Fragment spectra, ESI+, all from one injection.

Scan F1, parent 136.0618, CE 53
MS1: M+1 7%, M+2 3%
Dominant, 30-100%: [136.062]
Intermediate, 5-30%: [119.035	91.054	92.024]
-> The ion is C5H6N5+. Retention time: 17.1 min.
Fragment ions: 136.062 precursor | 119.035 C5H3N4+ | 92.024 C4H2N3+

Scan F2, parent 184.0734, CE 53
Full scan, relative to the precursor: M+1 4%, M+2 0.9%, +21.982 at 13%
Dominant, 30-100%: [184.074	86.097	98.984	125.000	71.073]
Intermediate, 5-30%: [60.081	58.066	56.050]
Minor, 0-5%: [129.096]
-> The ion is C5H15NO4P+. Retention time: 17.1 min.
Fragment ions: 184.074 precursor | 125.000 C2H6O4P+ | 98.984 H4O4P+ | 86.097 C5H12N+ | 60.081 C3H10N+ | 58.066 C3H8N+ | 56.050 C3H6N+

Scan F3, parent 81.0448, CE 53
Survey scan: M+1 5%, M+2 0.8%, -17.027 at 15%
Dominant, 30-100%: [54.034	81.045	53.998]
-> The ion is C4H5N2+. Retention time: 17.0 min.
Possible structures for C4H4N2 [M+H]+ (probability): Pyrimidine, c1cncnc1, p=14% | Pyrazine, c1cnccn1, p=8% | something else, p=78%
Fragment ions: 81.045 precursor | 54.034 C3H4N+

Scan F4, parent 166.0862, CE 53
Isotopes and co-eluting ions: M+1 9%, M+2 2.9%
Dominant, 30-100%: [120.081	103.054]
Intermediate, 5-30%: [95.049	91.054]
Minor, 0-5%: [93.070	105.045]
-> Putatively Phenylalanine (C9H11NO2, [M+H]+): NC(Cc1ccccc1)C(=O)O. Retention time: 16.9 min.
Fragment ions: 120.081 C8H10N+ phenylalanine immonium | 103.054 C8H7+ | 95.049 C6H7O+ | 93.070 C7H9+ from *Cc1ccccc1 | 91.054 C7H7+ benzyl/tropylium

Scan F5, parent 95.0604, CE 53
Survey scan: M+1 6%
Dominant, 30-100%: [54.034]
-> The ion is C5H7N2+. Retention time: 17.0 min.
Fragment ions: 54.034 C3H4N+

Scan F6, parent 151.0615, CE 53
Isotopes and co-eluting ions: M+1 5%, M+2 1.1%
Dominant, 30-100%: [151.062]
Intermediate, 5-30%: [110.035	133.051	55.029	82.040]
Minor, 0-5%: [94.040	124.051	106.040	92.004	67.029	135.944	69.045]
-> Level 3: related to the [M+H]+ ion of Hypoxanthine, O=c1[nH]cnc2[nH]cnc12, with +CH2 (+14.0157 Da). So [M+H]+ of C6H6N4O. Reads as one more CH2 (methylated form or homolog). The formula is firmer than the structure. Retention time: 17.1 min.
Fragment ions: 151.062 precursor | 133.051 C6H5N4+ | 124.051 C5H6N3O+ | 110.035 C4H4N3O+ | 106.040 C5H4N3+ | 94.040 C4H4N3+ | 82.040 C3H4N3+ | 69.045 C3H5N2+ | 67.029 C3H3N2+ | 55.029 C2H3N2+

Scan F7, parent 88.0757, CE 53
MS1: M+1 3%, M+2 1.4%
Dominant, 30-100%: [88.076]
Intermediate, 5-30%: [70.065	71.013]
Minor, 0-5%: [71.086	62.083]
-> Likely formula C4H9NO ([M+H]+, ion C4H10NO+). Retention time: 17.0 min.
Possible structures for C4H9NO [M+H]+ (probability): 2-(1-Aziridinyl)ethanol, OCCN1CC1, p=32% | pyrrolidin-3-ol, OC1CCNC1, p=6% | 3-aminobutan-2-one, CC(=O)C(C)N, p=5% | something else, p=57%
Fragment ions: 88.076 precursor | 70.065 C4H8N+

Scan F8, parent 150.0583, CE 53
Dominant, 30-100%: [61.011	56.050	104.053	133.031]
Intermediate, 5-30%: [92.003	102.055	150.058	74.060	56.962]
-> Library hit: Methionine; C5H11NO2S; [M+H]+; CSCCC(N)C(=O)O. Retention time: 17.0 min.
Fragment ions: 150.058 precursor | 133.031 C5H9O2S+ | 104.053 C4H10NS+ | 102.055 C4H8NO2+ | 61.011 C2H5S+ | 56.050 C3H6N+

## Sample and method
Organism: Mus musculus
Instrument: Thermo Q Exactive Orbitrap
Study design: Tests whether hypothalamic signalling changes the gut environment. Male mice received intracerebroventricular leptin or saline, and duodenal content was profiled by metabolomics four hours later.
Sample metadata: material: duodenum intestinal content; time: 4 h after injection; treatment: intracerebroventricular leptin; dose: 3 µg per mouse; treatment group: Leptin
Dataset: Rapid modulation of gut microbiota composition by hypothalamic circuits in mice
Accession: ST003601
